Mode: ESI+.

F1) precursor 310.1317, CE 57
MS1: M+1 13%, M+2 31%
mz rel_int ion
54.034 13 C3H4N+
55.055 26 C4H7+
56.050 21 C3H6N+
65.039 11 C5H5+
68.050 25 C4H6N+
72.081 55
78.034 17
79.055 25 C6H7+
80.050 15 C5H6N+
81.070 38 C6H9+
82.029 15
82.066 81 C5H8N+
90.034 30 C6H4N+
93.058 17
99.000 12
108.045 12
108.081 12 C7H10N+
110.097 121 C7H12N+
128.107 23 C7H14NO+
140.998 98 C6H4ClNO+•
144.021 13
170.000 13
170.037 15 C8H9ClNO+
184.016 410 C8H7ClNO2+
187.003 21
207.993 28
250.001 13
310.132 999 C15H21ClN3O2+ precursor
Interpretation: Level 3: C15H20ClN3O2 | [M+H]+ | Zacopride or isomer | Nc1cc(OC)c(C(=O)NC2CN3CCC2CC3)cc1Cl. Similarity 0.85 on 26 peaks. Elutes at 97 s.

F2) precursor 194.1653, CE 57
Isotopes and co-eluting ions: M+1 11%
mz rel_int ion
54.034 11
55.018 9
55.055 20 C4H7+
56.050 21 C3H6N+
67.055 36 C5H7+
68.050 13
69.034 7
70.066 42 C4H8N+
79.055 23 C6H7+
81.071 34 C6H9+
82.066 104 C5H8N+
83.049 7
84.045 10
84.081 22 C5H10N+
85.076 10
91.055 14
93.070 19 C7H9+
94.066 9
95.050 13
95.086 8
96.082 7
98.061 41
110.097 430 C7H12N+ loss of C4H8N2
111.092 56 C6H11N2+ loss of C5H9N
121.065 17
151.123 38 C9H15N2+ loss of C2H5N
156.065 10
194.165 999 C11H20N3+ precursor
Interpretation: Ion C11H20N3+, likely [M+H]+ of C11H19N3; structure open. Elutes at 97 s.
Chance of each structure for C11H19N3 [M+H]+: C1CN=C(NC2CN3CCC2CC3)C1 0.11 | C1CNC(CC2CN3CCC2CC3)=N1 0.05 | not listed 0.84

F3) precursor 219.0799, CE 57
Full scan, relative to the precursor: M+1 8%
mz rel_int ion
56.050 11
58.029 11
71.061 59 C3H7N2+
72.045 12
74.060 19
84.045 80 C4H6NO+
99.056 239 C4H7N2O+
102.055 17
110.060 20
127.050 32
127.087 149 C6H11N2O+ loss of C2H4O2S
155.082 999 C7H11N2O2+ loss of CH4OS
203.143 12
219.079 76 C8H15N2O3S+ precursor
Interpretation: Ion C8H15N2O3S+, likely [M+H]+ of C8H14N2O3S; structure open. Elutes at 97 s.
Chance of each structure for C8H14N2O3S [M+H]+: CC1NC(=O)C(CC[S+](C)[O-])NC1=O (in silico) 0.10 | not listed 0.90

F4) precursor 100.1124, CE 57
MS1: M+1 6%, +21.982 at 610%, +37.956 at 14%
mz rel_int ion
55.055 225 C4H7+ loss of C2H7N
56.050 10
58.029 62
58.066 31
69.034 19
82.066 24
83.086 84 C6H11+ loss of NH3
100.112 999 C6H14N+ precursor
Interpretation: Putatively Cyclohexylamine (C6H13N, [M+H]+): NC1CCCCC1. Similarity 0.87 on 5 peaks. Elutes at 97 s.

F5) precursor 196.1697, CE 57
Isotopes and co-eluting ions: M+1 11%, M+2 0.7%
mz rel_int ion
53.039 8 C4H5+
55.018 9 C3H3O+
55.055 53 C4H7+
56.050 7 C3H6N+
67.055 60 C5H7+
69.070 20 C5H9+
70.066 14 C4H8N+
79.055 23 C6H7+
81.070 45 C6H9+
83.086 13 C6H11+
84.045 38 C4H6NO+
84.081 8 C5H10N+
91.054 13 C7H7+
93.070 16 C7H9+
95.050 7 C6H7O+
95.086 45 C7H11+
98.060 5 C5H8NO+ loss of C7H14
105.070 5 C8H9+ loss of C4H13NO
119.086 7 C9H11+ loss of C3H11NO
178.159 8 C12H20N+ loss of H2O
196.170 999 C12H22NO+ precursor
Interpretation: Ion formula C12H22NO+; adduct and structure open. Elutes at 98 s.

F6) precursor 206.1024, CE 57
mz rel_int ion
55.018 22
55.055 38
56.050 299 C3H6N+
57.058 20
58.066 15
59.050 16
72.082 77 C4H10N+
74.061 30
80.050 25
81.034 20
82.066 311 C5H8N+
84.045 24
84.081 61 C5H10N+
86.061 20
100.076 999 C5H10NO+
102.055 339 C4H8NO2+
114.092 89 C6H12NO+ loss of C2H4O4
128.071 141 C6H10NO2+ loss of C2H6O3
142.086 144 C7H12NO2+ loss of CH2O2 + H2O
146.081 614 C6H12NO3+ loss of C2H4O2
160.097 389 C7H14NO3+ loss of CH2O2
170.082 17
188.092 170 C8H14NO4+ loss of H2O
206.102 313 C8H16NO5+ precursor
Interpretation: Ion C8H16NO5+, likely [M+H]+ of C8H15NO5; structure open. Class: Carboxylic acids and derivatives. Elutes at 98 s.
Chance of each structure for C8H15NO5 [M+H]+: COC(=O)C(C)NC(C(=O)O)C(C)O (in silico) 0.07 | CC(CC(=O)O)NC(C(=O)O)C(C)O (in silico) 0.03 | not listed 0.90

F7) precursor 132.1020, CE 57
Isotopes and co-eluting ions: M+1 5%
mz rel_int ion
54.055 13
67.937 13
69.070 64 C5H9+ loss of CH5NO2
86.097 999 C5H12N+ loss of CH2O2
92.995 13
117.908 15
Interpretation: Ion formula C6H14NO2+; adduct and structure open. Class: Carboxylic acids and derivatives. Elutes at 98 s.

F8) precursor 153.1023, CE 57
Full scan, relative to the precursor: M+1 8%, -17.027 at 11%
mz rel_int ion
59.050 32 C3H7O+ loss of C5H6N2
68.050 21
82.066 28 C5H8N+ loss of C3H5NO
95.061 59 C5H7N2+ loss of C3H6O
109.076 626 C6H9N2+ loss of C2H4O
125.071 8
135.092 47 C8H11N2+ loss of H2O
153.102 999 C8H13N2O+ precursor
Interpretation: Ion formula C8H13N2O+; adduct and structure open. Elutes at 99 s.

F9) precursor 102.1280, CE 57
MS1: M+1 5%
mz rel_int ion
56.050 25
57.070 24 C4H9+ loss of C2H7N
58.066 72 C3H8N+ loss of C3H8
60.056 21
60.081 465 C3H10N+ loss of C3H6
65.979 11
72.081 14
74.097 84 C4H12N+ loss of C2H4
84.081 28
85.077 18
102.128 999 C6H16N+ precursor
Interpretation: Ion formula C6H16N+; adduct and structure open. Class: Organonitrogen compounds. Elutes at 99 s.

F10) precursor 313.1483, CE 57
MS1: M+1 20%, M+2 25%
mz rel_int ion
58.066 16 C3H8N+
65.039 13
70.066 22
79.055 14
81.070 14
84.081 182 C5H10N+
91.055 89
110.097 14
115.054 39
138.128 72
149.023 28
159.056 15
168.068 16
169.076 64 C11H9N2+
179.060 63 C12H7N2+
180.068 33
186.014 26
186.037 34 C11H8NS+
187.016 28
197.017 13
198.025 158 C11H6N2S+•
211.033 19
212.041 37
213.048 96 C12H9N2S+
222.104 19 C14H12N3+ loss of C3H9NS
256.090 542 C14H14N3S+ loss of C3H7N
282.106 72 C16H16N3S+ loss of CH5N
313.149 999 C17H21N4S+ precursor
Interpretation: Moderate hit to olanzapine, c12sc(C)cc1C(N1CCN(C)CC1)=Nc1ccccc1N2; C17H20N4S as [M+H]+. The formula is firmer than the structure. The spectrum does not separate it from Cc1cc2c(s1)=Nc1ccccc1NC=2N1CCN(C)CC1. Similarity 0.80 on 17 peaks. Elutes at 99 s.

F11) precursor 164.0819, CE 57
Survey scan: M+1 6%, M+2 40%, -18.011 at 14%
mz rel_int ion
64.019 11
66.034 13
92.050 10
93.045 35
118.040 59 C6H4N3+ loss of C2H6O
119.061 28
120.056 15
136.051 64 C6H6N3O+ loss of C2H4
146.071 999 C8H8N3+ loss of H2O
164.082 154 C8H10N3O+ precursor
Interpretation: Ion C8H10N3O+, likely [M+H]+ of C8H9N3O; structure open. Elutes at 99 s.

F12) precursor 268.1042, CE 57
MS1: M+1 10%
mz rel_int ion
55.018 13 C3H3O+
57.034 20 C3H5O+
71.013 12 C3H3O2+
85.029 12
92.025 12 C4H2N3+
94.040 13 C4H4N3+
119.035 79 C5H3N4+
136.062 999 C5H6N5+ protonated adenine
137.046 56 C5H5N4O+
268.104 253 C10H14N5O4+ precursor
Interpretation: [M+H]+, C10H13N5O4, Nc1ncnc2c1ncn2C1OC(CO)C(O)C1O, Adenosine [level 2]. Compound class: Purine nucleosides. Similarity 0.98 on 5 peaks. Elutes at 100 s.

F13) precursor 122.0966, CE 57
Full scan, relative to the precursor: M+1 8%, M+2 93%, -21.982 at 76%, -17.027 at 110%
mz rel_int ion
53.039 34
79.055 162 C6H7+ loss of C2H5N
81.070 17
95.050 70
103.055 84
105.045 40
105.070 999 C8H9+ loss of NH3
106.066 20
107.073 21
109.846 15
122.097 560 C8H12N+ precursor
Interpretation: Ion formula C8H12N+; adduct and structure open. Elutes at 101 s.

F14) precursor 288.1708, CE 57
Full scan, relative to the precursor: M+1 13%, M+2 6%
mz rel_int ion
58.066 828 C3H8N+ dimethyliminium
72.040 10
72.938 10
115.055 13
128.062 13
129.070 11
153.070 14
154.065 26 C11H8N+
155.085 9 C12H11+
156.081 80 C11H10N+
157.088 18
165.070 43 C13H9+
167.073 75
180.081 19 C13H10N+
181.089 16
182.097 169 C13H12N+
226.893 21
243.113 84 C14H15N2O2+ loss of C2H7N
264.873 20
282.883 19
288.171 999 C16H22N3O2+ precursor
Interpretation: Putatively Zolmitriptan (C16H21N3O2, [M+H]+): CN(C)CCc1c[nH]c2ccc(CC3COC(=O)N3)cc12 No standard was run, so an isomer is possible. Compound class: Indoles and derivatives. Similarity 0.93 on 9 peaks. Elutes at 101 s.

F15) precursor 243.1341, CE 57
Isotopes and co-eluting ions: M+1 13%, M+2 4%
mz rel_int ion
56.050 141 C3H6N+
69.071 17 C5H9+
84.045 999 C4H6NO+
86.097 878 C5H12N+
89.042 47
107.061 17
129.066 44 C5H9N2O2+
132.102 541 C6H14NO2+
141.066 28
156.082 14
179.082 19
182.097 24
197.129 697 C10H17N2O2+ loss of CH2O2
207.113 18
224.269 12
225.124 63 C11H17N2O3+ loss of H2O
226.111 11
243.135 353 C11H19N2O4+ precursor
Interpretation: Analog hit: Pyroglutamylvaline | CC(C)C(NC(=O)C1CCC(=O)N1)C(=O)O | [M+H]+ | delta +14.0157 | +CH2. So [M+H]+ of C11H18N2O4. Suggests one more CH2 (methylated form or homolog). The scaffold is a hypothesis. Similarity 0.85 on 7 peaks. Elutes at 101 s.

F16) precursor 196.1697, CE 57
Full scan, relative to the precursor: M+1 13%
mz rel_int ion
55.018 7 C3H3O+
55.055 45 C4H7+
56.050 10 C3H6N+
67.055 48 C5H7+
69.070 21 C5H9+
70.066 11 C4H8N+
79.055 20 C6H7+
81.070 46 C6H9+
83.086 12 C6H11+
84.045 34 C4H6NO+
84.081 11 C5H10N+
91.054 12 C7H7+
93.070 11 C7H9+
95.086 40 C7H11+
97.065 6 C6H9O+ loss of C6H13N
105.070 6 C8H9+ loss of C4H13NO
119.086 10 C9H11+ loss of C3H11NO
161.133 5 C12H17+ loss of H2O + NH3
178.159 8 C12H20N+ loss of H2O
196.170 999 C12H22NO+ precursor
Interpretation: Ion C12H22NO+, likely [M+H]+ of C12H21NO; structure open. Elutes at 102 s.
Chance of each structure for C12H21NO [M+H]+: 5-[(E)-oct-1-enyl]pyrrolidin-2-one, CCCCCCC=CC1CCC(=O)N1 0.16 | not listed 0.84

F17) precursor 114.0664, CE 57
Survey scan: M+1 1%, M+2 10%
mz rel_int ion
55.055 5
68.050 7
69.070 9
72.045 26 C3H6NO+ loss of CH2N2
72.938 22
79.055 14
86.072 120 C3H8N3+ loss of CO
90.948 13
96.081 9
104.082 25
114.067 999 C4H8N3O+ precursor
Interpretation: Ion formula C4H8N3O+; adduct and structure open. Possibly formed in the source. Elutes at 102 s.

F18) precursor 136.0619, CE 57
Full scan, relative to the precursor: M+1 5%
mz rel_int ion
65.014 7 C3HN2+ loss of C2H5N3
67.030 24 C3H3N2+ loss of C2H3N3
82.040 9 C3H4N3+ loss of C2H2N2
92.025 54 C4H2N3+ loss of CH4N2
94.040 26 C4H4N3+ loss of CH2N2
109.051 16 C4H5N4+ loss of HCN
119.035 168 C5H3N4+ loss of NH3
136.062 999 C5H6N5+ precursor
Interpretation: Ion formula C5H6N5+; adduct and structure open. Class: Imidazopyrimidines. Elutes at 103 s.

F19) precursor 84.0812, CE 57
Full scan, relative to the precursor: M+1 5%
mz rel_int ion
56.050 369 C3H6N+ loss of C2H4
57.053 44
84.081 999 C5H10N+ precursor
Interpretation: Ion formula C5H10N+; adduct and structure open. Elutes at 103 s.
Chance of each structure for C5H9N [M+H]+: Pentanenitrile, CCCCC#N 0.20 | 2-Methylbutyronitrile, CCC(C)C#N 0.06 | N-ethylcyclopropen-1-amine, CCNC1=CC1 0.04 | not listed 0.70

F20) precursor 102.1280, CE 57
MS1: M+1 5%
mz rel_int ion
52.969 13
56.050 25
56.966 15
57.070 18
58.066 70 C3H8N+ loss of C3H8
60.056 13
60.081 498 C3H10N+ loss of C3H6
74.097 75 C4H12N+ loss of C2H4
85.956 15
102.128 999 C6H16N+ precursor
Interpretation: Ion formula C6H16N+; adduct and structure open. Elutes at 103 s.

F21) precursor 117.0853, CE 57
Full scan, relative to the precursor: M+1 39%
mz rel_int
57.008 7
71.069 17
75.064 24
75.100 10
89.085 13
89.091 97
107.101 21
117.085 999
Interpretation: No annotation. Elutes at 105 s.

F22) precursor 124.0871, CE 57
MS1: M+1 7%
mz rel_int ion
66.034 17 C4H4N+ loss of C2H6N2
83.061 162 C4H7N2+ loss of C2H3N
94.066 5
96.045 7
107.061 32 C6H7N2+ loss of NH3
107.073 9
124.087 999 C6H10N3+ precursor
Interpretation: Ion formula C6H10N3+; adduct and structure open. Class: Diazines. Elutes at 105 s.

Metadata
Mass spectrometer: Thermo Q Exactive HF hybrid Orbitrap
Run type: pooled QC
Run details: chromatography: HILIC; ACQUITY UPLC BEH Amide (150 x 2.1mm,1.7um); material: Media; sample source: bacterial growth media; factor: Pool
Data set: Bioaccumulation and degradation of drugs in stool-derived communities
